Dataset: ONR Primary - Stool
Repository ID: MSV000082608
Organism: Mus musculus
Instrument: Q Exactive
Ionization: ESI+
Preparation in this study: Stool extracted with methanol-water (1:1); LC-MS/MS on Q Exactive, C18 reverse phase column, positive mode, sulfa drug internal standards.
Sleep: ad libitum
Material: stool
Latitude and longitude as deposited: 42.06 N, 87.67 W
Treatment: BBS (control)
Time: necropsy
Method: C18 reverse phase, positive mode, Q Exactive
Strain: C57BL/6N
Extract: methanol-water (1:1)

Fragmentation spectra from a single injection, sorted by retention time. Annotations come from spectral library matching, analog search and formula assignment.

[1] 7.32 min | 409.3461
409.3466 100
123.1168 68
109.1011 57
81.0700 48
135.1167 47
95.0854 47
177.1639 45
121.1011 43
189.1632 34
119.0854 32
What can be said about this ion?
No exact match. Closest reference: Protopanaxadiol, CC(C)=CCCC(C)(O)C1CCC2(C)C1C(O)CC1C3(C)CCC(O)C(C)(C)C3CCC12C ([M+H-2H2O]+ 425.3778), shifted by -16.0313 (-CH4). That gives C29H45O+. The link is tentative.
Fragment ions: 409.3466 = C29H45O+ (precursor); 189.1632 = C14H21+; 177.1639 = C13H21+; 135.1167 = C10H15+; 123.1168 = C9H15+; 121.1011 = C9H13+; 119.0854 = C9H11+; 109.1011 = C8H13+; 95.0854 = C7H11+; 81.0700 = C6H9+

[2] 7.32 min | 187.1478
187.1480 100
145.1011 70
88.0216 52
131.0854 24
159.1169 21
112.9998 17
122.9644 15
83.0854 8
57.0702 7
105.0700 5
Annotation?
Ion formula C14H19+; adduct and structure open.
Fragment ions: 187.1480 = C14H19+ (precursor); 159.1169 = C12H15+ (loss of C2H4); 145.1011 = C11H13+ (loss of C3H6); 131.0854 = C10H11+ (loss of C4H8); 105.0700 = C8H9+ (loss of C6H10); 83.0854 = C6H11+ (loss of C8H8); 57.0702 = C4H9+ (loss of C10H10)

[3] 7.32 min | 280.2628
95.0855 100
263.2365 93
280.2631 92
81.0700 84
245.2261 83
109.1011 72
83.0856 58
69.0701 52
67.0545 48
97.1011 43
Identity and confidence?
Ion formula C18H34NO+; adduct and structure open.
Fragment ions: 280.2631 = C18H34NO+ (precursor); 263.2365 = C18H31O+ (loss of NH3); 245.2261 = C18H29+ (loss of H2O + NH3); 109.1011 = C8H13+ (loss of C10H21NO); 97.1011 = C7H13+ (loss of C11H21NO); 95.0855 = C7H11+ (loss of C11H23NO); 83.0856 = C6H11+ (loss of C12H23NO); 81.0700 = C6H9+ (loss of C12H25NO); 69.0701 = C5H9+; 67.0545 = C5H7+

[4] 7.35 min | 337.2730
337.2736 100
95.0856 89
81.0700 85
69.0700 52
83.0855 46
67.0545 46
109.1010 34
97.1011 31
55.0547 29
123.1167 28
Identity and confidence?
Ion formula C21H37O3+; adduct and structure open.
Fragment ions: 337.2736 = C21H37O3+ (precursor); 123.1167 = C9H15+; 109.1010 = C8H13+; 97.1011 = C7H13+; 95.0856 = C7H11+; 83.0855 = C6H11+; 81.0700 = C6H9+; 69.0700 = C5H9+; 67.0545 = C5H7+; 55.0547 = C4H7+

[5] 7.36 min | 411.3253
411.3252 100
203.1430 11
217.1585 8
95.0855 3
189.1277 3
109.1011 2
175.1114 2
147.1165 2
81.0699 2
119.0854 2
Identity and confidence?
Ion formula C28H43O2+; adduct and structure open.
Fragment ions: 411.3252 = C28H43O2+ (precursor); 217.1585 = C15H21O+ (loss of C13H22O); 203.1430 = C14H19O+; 189.1277 = C13H17O+; 175.1114 = C12H15O+; 147.1165 = C11H15+; 119.0854 = C9H11+; 109.1011 = C8H13+; 95.0855 = C7H11+; 81.0699 = C6H9+

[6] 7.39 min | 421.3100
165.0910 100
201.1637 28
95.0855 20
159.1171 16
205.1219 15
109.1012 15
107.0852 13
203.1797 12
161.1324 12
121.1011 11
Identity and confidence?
Ion formula probably C29H41O2+.
Fragment ions: 205.1219 = C13H17O2+; 203.1797 = C15H23+; 201.1637 = C15H21+; 165.0910 = C10H13O2+; 161.1324 = C12H17+; 159.1171 = C12H15+; 121.1011 = C9H13+; 109.1012 = C8H13+; 107.0852 = C8H11+; 95.0855 = C7H11+

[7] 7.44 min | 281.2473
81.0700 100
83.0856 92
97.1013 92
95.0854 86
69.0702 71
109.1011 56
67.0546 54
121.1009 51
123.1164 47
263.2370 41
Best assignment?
Ion formula C18H33O2+; adduct and structure open. Class: Fatty Acyls.
Fragment ions: 263.2370 = C18H31O+ (loss of H2O); 123.1164 = C9H15+ (loss of C9H18O2); 121.1009 = C9H13+ (loss of C9H20O2); 109.1011 = C8H13+ (loss of C10H20O2); 97.1013 = C7H13+ (loss of C11H20O2); 95.0854 = C7H11+ (loss of C11H22O2); 83.0856 = C6H11+ (loss of C12H22O2); 81.0700 = C6H9+; 69.0702 = C5H9+; 67.0546 = C5H7+

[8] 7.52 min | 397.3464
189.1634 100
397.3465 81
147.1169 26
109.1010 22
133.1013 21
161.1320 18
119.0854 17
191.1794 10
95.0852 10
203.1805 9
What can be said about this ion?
Ion formula C28H45O+; adduct and structure open.
Fragment ions: 397.3465 = C28H45O+ (precursor); 191.1794 = C14H23+; 189.1634 = C14H21+; 161.1320 = C12H17+; 147.1169 = C11H15+; 133.1013 = C10H13+; 119.0854 = C9H11+; 109.1010 = C8H13+; 95.0852 = C7H11+

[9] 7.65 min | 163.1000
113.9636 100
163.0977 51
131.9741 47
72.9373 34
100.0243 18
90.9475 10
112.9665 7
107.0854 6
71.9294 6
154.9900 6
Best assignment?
No annotation.

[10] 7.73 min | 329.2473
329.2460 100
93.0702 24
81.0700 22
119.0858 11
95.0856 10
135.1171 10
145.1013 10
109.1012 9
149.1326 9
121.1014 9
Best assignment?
Ion formula C22H33O2+; adduct and structure open.
Fragment ions: 329.2460 = C22H33O2+ (precursor); 149.1326 = C11H17+ (loss of C11H16O2); 145.1013 = C11H13+ (loss of C11H20O2); 135.1171 = C10H15+ (loss of C12H18O2); 121.1014 = C9H13+; 119.0858 = C9H11+; 109.1012 = C8H13+; 95.0856 = C7H11+; 93.0702 = C7H9+; 81.0700 = C6H9+

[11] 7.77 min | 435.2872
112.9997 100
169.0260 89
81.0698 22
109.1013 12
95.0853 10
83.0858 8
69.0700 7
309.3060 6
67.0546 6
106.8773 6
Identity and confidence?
Likely formula C22H43O6P ([M+H]+, ion C22H44O6P+).
Fragment ions: 169.0260 = C4H10O5P+; 112.9997 = CH6O4P+; 109.1013 = C8H13+; 95.0853 = C7H11+; 83.0858 = C6H11+; 81.0698 = C6H9+; 69.0700 = C5H9+; 67.0546 = C5H7+
Structure candidates for C22H43O6P [M+H]+, most likely first: CCCCCCCCC=CCCCCCCC=COCC(O)COP(=O)(O)OC (in silico): 15%; other: 85%

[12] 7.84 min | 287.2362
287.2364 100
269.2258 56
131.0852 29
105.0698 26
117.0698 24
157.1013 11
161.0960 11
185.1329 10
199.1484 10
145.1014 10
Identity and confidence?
Ion formula C20H31O+; adduct and structure open.
Fragment ions: 287.2364 = C20H31O+ (precursor); 269.2258 = C20H29+ (loss of H2O); 199.1484 = C15H19+ (loss of C5H12O); 185.1329 = C14H17+ (loss of C6H14O); 161.0960 = C11H13O+ (loss of C9H18); 157.1013 = C12H13+ (loss of C8H18O); 145.1014 = C11H13+ (loss of C9H18O); 131.0852 = C10H11+ (loss of C10H20O); 117.0698 = C9H9+ (loss of C11H22O); 105.0698 = C8H9+ (loss of C12H22O)

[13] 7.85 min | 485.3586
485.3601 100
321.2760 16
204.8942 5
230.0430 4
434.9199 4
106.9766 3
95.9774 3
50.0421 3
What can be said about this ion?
Not annotated.

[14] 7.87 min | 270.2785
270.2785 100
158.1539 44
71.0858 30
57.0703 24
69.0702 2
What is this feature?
Likely formula C17H35NO ([M+H]+, ion C17H36NO+).
Fragment ions: 270.2785 = C17H36NO+ (precursor); 158.1539 = C9H20NO+ (loss of C8H16); 71.0858 = C5H11+ (loss of C12H25NO); 69.0702 = C5H9+; 57.0703 = C4H9+
Structure candidates for C17H35NO [M+H]+, most likely first: N,N-bis(2-ethylhexyl)formamide, CCCCC(CC)CN(C=O)CC(CC)CCCC: 28%; N,N-dioctylformamide, CCCCCCCCN(C=O)CCCCCCCC: 6%; N-octylnonanamide, CCCCCCCCNC(=O)CCCCCCCC: 4%; other: 62%

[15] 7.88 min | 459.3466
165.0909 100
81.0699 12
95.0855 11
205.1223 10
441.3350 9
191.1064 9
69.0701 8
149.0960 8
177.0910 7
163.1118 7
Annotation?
Ion formula C29H47O4+; adduct and structure open. Class: Prenol lipids.
Fragment ions: 441.3350 = C29H45O3+ (loss of H2O); 205.1223 = C13H17O2+; 191.1064 = C12H15O2+; 177.0910 = C11H13O2+; 165.0909 = C10H13O2+; 163.1118 = C11H15O+; 149.0960 = C10H13O+; 95.0855 = C7H11+; 81.0699 = C6H9+; 69.0701 = C5H9+

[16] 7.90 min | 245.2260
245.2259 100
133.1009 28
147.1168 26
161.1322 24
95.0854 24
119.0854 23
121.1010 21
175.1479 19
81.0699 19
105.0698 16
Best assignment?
Ion formula C18H29+; adduct and structure open.
Fragment ions: 245.2259 = C18H29+ (precursor); 175.1479 = C13H19+ (loss of C5H10); 161.1322 = C12H17+ (loss of C6H12); 147.1168 = C11H15+ (loss of C7H14); 133.1009 = C10H13+ (loss of C8H16); 121.1010 = C9H13+ (loss of C9H16); 119.0854 = C9H11+ (loss of C9H18); 105.0698 = C8H9+ (loss of C10H20); 95.0854 = C7H11+ (loss of C11H18); 81.0699 = C6H9+ (loss of C12H20)

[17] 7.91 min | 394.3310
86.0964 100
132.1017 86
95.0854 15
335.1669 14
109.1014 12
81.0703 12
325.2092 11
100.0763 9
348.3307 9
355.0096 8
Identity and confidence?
Lipid FA 18:2 amide of leucine (C24H43NO3, [M+H]+), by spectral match. (N-acyl amide).
Fragment ions: 132.1017 = C6H14NO2+; 109.1014 = C8H13+; 95.0854 = C7H11+; 86.0964 = C5H12N+; 81.0703 = C6H9+

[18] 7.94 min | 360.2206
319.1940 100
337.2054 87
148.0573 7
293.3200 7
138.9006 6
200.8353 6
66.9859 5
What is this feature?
No confident match or formula.

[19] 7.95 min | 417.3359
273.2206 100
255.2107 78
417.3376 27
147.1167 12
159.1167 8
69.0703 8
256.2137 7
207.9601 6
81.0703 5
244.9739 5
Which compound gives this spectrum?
[M+H]+ of C27H44O3. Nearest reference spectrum Tigogenin, C1CC2(C)C(CCC3C2CCC2(C)C3CC3OC4(CCC(C)CO4)C(C)C32)CC1O; the fit is partial, so an isomer is as likely. (Lipids and lipid-like molecules > Prenol lipids).
Fragment ions: 417.3376 = C27H45O3+ (precursor); 273.2206 = C19H29O+ (loss of C8H16O2); 255.2107 = C19H27+ (loss of C8H18O3); 159.1167 = C12H15+; 147.1167 = C11H15+; 81.0703 = C6H9+; 69.0703 = C5H9+

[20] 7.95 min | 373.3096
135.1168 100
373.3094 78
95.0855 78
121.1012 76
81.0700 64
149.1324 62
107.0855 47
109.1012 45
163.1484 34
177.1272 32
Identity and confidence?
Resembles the [M+H-H2O]+ spectrum of Lithocholic acid (CC(CCC(=O)O)C1CCC2C3CCC4CC(O)CCC4(C)C3CCC12C, m/z 359.2945); the precursor differs by +CH2. That gives C25H41O2+. Most simply one more CH2 (methylated form or homolog), position undetermined. The formula is firmer than the structure.
Fragment ions: 373.3094 = C25H41O2+ (precursor); 177.1272 = C12H17O+ (loss of C13H24O); 163.1484 = C12H19+; 149.1324 = C11H17+; 135.1168 = C10H15+; 121.1012 = C9H13+; 109.1012 = C8H13+; 107.0855 = C8H11+; 95.0855 = C7H11+; 81.0700 = C6H9+

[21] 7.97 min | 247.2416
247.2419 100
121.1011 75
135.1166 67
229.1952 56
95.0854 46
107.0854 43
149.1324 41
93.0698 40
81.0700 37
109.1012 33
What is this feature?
Ion formula C18H31+; adduct and structure open.
Fragment ions: 247.2419 = C18H31+ (precursor); 149.1324 = C11H17+ (loss of C7H14); 135.1166 = C10H15+ (loss of C8H16); 121.1011 = C9H13+ (loss of C9H18); 109.1012 = C8H13+ (loss of C10H18); 107.0854 = C8H11+ (loss of C10H20); 95.0854 = C7H11+ (loss of C11H20); 93.0698 = C7H9+ (loss of C11H22); 81.0700 = C6H9+ (loss of C12H22)

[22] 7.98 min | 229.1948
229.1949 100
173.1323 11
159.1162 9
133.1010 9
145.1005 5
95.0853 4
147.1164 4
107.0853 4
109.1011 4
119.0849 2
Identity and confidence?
Ion formula C17H25+; adduct and structure open. May be an in-source fragment of 21.
Fragment ions: 229.1949 = C17H25+ (precursor); 173.1323 = C13H17+ (loss of C4H8); 159.1162 = C12H15+ (loss of C5H10); 147.1164 = C11H15+ (loss of C6H10); 145.1005 = C11H13+ (loss of C6H12); 133.1010 = C10H13+ (loss of C7H12); 119.0849 = C9H11+ (loss of C8H14); 109.1011 = C8H13+ (loss of C9H12); 107.0853 = C8H11+ (loss of C9H14); 95.0853 = C7H11+ (loss of C10H14)

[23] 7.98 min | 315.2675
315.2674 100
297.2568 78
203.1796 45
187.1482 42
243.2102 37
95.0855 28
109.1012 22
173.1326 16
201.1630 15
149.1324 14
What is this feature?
Ion formula C22H35O+; adduct and structure open. Class: Steroids and steroid derivatives.
Fragment ions: 315.2674 = C22H35O+ (precursor); 297.2568 = C22H33+ (loss of H2O); 243.2102 = C18H27+ (loss of C4H8O); 203.1796 = C15H23+ (loss of C7H12O); 201.1630 = C15H21+ (loss of C7H14O); 187.1482 = C14H19+ (loss of C8H16O); 173.1326 = C13H17+ (loss of C9H18O); 149.1324 = C11H17+ (loss of C11H18O); 109.1012 = C8H13+; 95.0855 = C7H11+

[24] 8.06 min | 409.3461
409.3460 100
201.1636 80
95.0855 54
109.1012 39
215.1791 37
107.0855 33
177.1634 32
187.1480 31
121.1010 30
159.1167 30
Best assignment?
Ion formula C29H45O+; adduct and structure open.
Fragment ions: 409.3460 = C29H45O+ (precursor); 215.1791 = C16H23+ (loss of C13H22O); 201.1636 = C15H21+; 187.1480 = C14H19+; 177.1634 = C13H21+; 159.1167 = C12H15+; 121.1010 = C9H13+; 109.1012 = C8H13+; 107.0855 = C8H11+; 95.0855 = C7H11+

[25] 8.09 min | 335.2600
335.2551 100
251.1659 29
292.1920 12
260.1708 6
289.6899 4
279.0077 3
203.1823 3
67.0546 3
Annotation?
Unassigned.

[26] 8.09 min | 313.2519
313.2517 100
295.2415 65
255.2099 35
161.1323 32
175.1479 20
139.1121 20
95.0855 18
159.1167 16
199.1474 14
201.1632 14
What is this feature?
Ion formula C22H33O+; adduct and structure open.
Fragment ions: 313.2517 = C22H33O+ (precursor); 295.2415 = C22H31+ (loss of H2O); 255.2099 = C19H27+ (loss of C3H6O); 201.1632 = C15H21+ (loss of C7H12O); 199.1474 = C15H19+ (loss of C7H14O); 175.1479 = C13H19+ (loss of C9H14O); 161.1323 = C12H17+ (loss of C10H16O); 159.1167 = C12H15+ (loss of C10H18O); 139.1121 = C9H15O+ (loss of C13H18); 95.0855 = C7H11+
Structure candidates, most likely first: CC(C=O)C1CCC2C3=CC=C4CCCCC4(C)C3CCC21C as [M+H]+: 11%; CC(C=O)C1CCC2C3CC=C4CC(O)CCC4(C)C3CCC12C as [M+H-H2O]+: 8%; CC(=O)C1CCC2C3=CC=C4CC(C)CCC4(C)C3CCC12C as [M+H]+: 4%; CC(=O)C1C(C)CC2C3CCC4CC=CCC4(C)C3=CCC21C as [M+H]+: 4%; other: 73%

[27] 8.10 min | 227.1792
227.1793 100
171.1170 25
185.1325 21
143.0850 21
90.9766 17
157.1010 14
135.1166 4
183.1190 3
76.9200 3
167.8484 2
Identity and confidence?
Ion formula C17H23+; adduct and structure open.
Fragment ions: 227.1793 = C17H23+ (precursor); 185.1325 = C14H17+ (loss of C3H6); 171.1170 = C13H15+ (loss of C4H8); 157.1010 = C12H13+ (loss of C5H10); 143.0850 = C11H11+ (loss of C6H12); 135.1166 = C10H15+ (loss of C7H8)

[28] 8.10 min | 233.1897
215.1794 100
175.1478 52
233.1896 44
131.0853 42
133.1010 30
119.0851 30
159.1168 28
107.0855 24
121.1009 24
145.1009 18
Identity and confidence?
Ion formula C16H25O+; adduct and structure open.
Fragment ions: 233.1896 = C16H25O+ (precursor); 215.1794 = C16H23+ (loss of H2O); 175.1478 = C13H19+ (loss of C3H6O); 159.1168 = C12H15+ (loss of C4H10O); 145.1009 = C11H13+ (loss of C5H12O); 133.1010 = C10H13+ (loss of C6H12O); 131.0853 = C10H11+ (loss of C6H14O); 121.1009 = C9H13+ (loss of C7H12O); 119.0851 = C9H11+ (loss of C7H14O); 107.0855 = C8H11+ (loss of C8H14O)

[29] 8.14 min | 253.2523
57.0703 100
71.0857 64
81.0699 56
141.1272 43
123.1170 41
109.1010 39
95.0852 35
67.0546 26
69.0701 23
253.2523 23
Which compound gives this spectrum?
Ion formula C17H33O+; adduct and structure open. Class: Fatty Acyls.
Fragment ions: 253.2523 = C17H33O+ (precursor); 141.1272 = C9H17O+ (loss of C8H16); 123.1170 = C9H15+ (loss of C8H18O); 109.1010 = C8H13+ (loss of C9H20O); 95.0852 = C7H11+ (loss of C10H22O); 81.0699 = C6H9+ (loss of C11H24O); 71.0857 = C5H11+ (loss of C12H22O); 69.0701 = C5H9+ (loss of C12H24O); 67.0546 = C5H7+ (loss of C12H26O); 57.0703 = C4H9+ (loss of C13H24O)

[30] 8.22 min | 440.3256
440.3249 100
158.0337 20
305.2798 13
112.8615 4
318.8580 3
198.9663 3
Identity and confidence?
Unknown.
